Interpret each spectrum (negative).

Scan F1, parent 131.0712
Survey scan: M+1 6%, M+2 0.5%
69.0346 18 C4H5O- (C2H6O2 lost)
85.0660 100 C5H9O- (CH2O2 lost)
100.9337 13
113.0611 3
115.9205 2
131.0714 60 C6H11O3- (precursor)
Result: Composition C6H11O3-; not identified further. tR 306 s. Collision energy 60.

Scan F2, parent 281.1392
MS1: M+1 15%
52.9154 9
57.0345 54 C3H5O-
59.0138 35 C2H3O2-
68.9956 14
71.0500 13 C4H7O-
74.0352 10
78.9591 20
83.0502 46 C5H7O-
87.0087 58 C3H3O3-
88.9050 11
95.0502 19 C6H7O-
100.9338 72
111.0451 14 C6H7O2-
115.9203 12
121.0660 33 C8H9O-
123.0816 72 C8H11O-
124.0528 14 C7H8O2-•
134.0375 26 C8H6O2-•
137.0963 12 C9H13O-
139.0763 12 C8H11O2-
171.1186 100 C13H15-
189.1285 33 C13H17O- (C2H4O4 lost)
193.0509 26 C10H9O4- (C5H12O lost)
201.1292 51 C14H17O- (CH4O4 lost)
207.1390 28 C13H19O2- (C2H2O3 lost)
219.1398 16 C14H19O2- (CH2O3 lost)
237.1495 98 C14H21O3- (CO2 lost)
281.1390 84 C15H21O5- (precursor)
Result: Likely formula C15H22O5 ([M-H]-, ion C15H21O5-). tR 306 s. Collision energy 60.
Possible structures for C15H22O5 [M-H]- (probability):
  CC(C=CC1(O)C2(C)COC1(C)CC(O)C2)=CC(=O)O, p=0.43
  CC(C=CC1CC2(CO2)CC(CC(=O)O)O1)=CCCO, p=0.09
  not listed, p=0.48

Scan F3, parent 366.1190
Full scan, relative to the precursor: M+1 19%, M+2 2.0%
59.0139 29 C2H3O2-
71.0139 12 C3H3O2-
72.9930 3
75.0088 4
85.0296 3
89.0244 5 C3H5O3-
101.0245 4
116.0506 15 C8H6N-
128.0507 5 C9H6N-
130.0664 5 C9H8N-
142.0663 100 C10H8N-
158.0611 11 C10H8NO-
186.0562 39 C11H8NO2-
204.0667 22 C11H10NO3-
366.1200 15 C17H20NO8- (precursor)
Result: Likely formula C17H21NO8 ([M-H]-, ion C17H20NO8-). tR 307 s. Collision energy 60.
Possible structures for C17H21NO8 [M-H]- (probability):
  O=C(O)C(Cc1c[nH]c2ccccc12)OC1OC(CO)C(O)C(O)C1O (in silico), p=0.22
  O=C(OC1OC(CO)C(O)C(O)C1O)C(O)Cc1cc2ccccc2[nH]1, p=0.05
  not listed, p=0.73

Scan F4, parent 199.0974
69.0346 12 C4H5O-
78.9592 4
85.0660 67 C5H9O-
114.9517 9
131.0715 100 C6H11O3- (C4H4O lost)
142.9467 4
Result: Likely formula C10H16O4 ([M-H]-, ion C10H15O4-). tR 304 s. Collision energy 60.
Possible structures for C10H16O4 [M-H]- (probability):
  6-but-2-enoyloxyhexanoic acid, CC=CC(=O)OCCCCCC(=O)O, p=0.06
  O=C(CCCCCO)OCC#CCO (in silico), p=0.04
  not listed, p=0.90

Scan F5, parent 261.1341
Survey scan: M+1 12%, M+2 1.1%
57.0347 6 C3H5O-
59.0139 82 C2H3O2-
78.9592 3
85.0660 7 C5H9O-
97.0659 4
109.0661 3
111.0817 5 C7H11O-
118.9663 2
123.0817 3
125.0974 8 C8H13O-
130.9664 3
131.0717 8 C6H11O3-
141.0925 7 C8H13O2-
143.1077 18 C8H15O2-
157.1238 3
185.0135 4
201.1137 6 C10H17O4- (C2H4O2 lost)
213.0085 3
215.0240 3
219.1240 100 C10H19O5- (C2H2O lost)
233.0352 7
261.1344 4 C12H21O6- (precursor)
Result: Likely formula C12H22O6 ([M-H]-, ion C12H21O6-). tR 305 s. Collision energy 60.

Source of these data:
Source: Quercus ilex
MS platform: Thermo Q Exactive Orbitrap
Method: negative mode
Material: leaf
Time: day 12
Treatment: combined stress (P. cinnamomi inoculation plus drought)
Sample: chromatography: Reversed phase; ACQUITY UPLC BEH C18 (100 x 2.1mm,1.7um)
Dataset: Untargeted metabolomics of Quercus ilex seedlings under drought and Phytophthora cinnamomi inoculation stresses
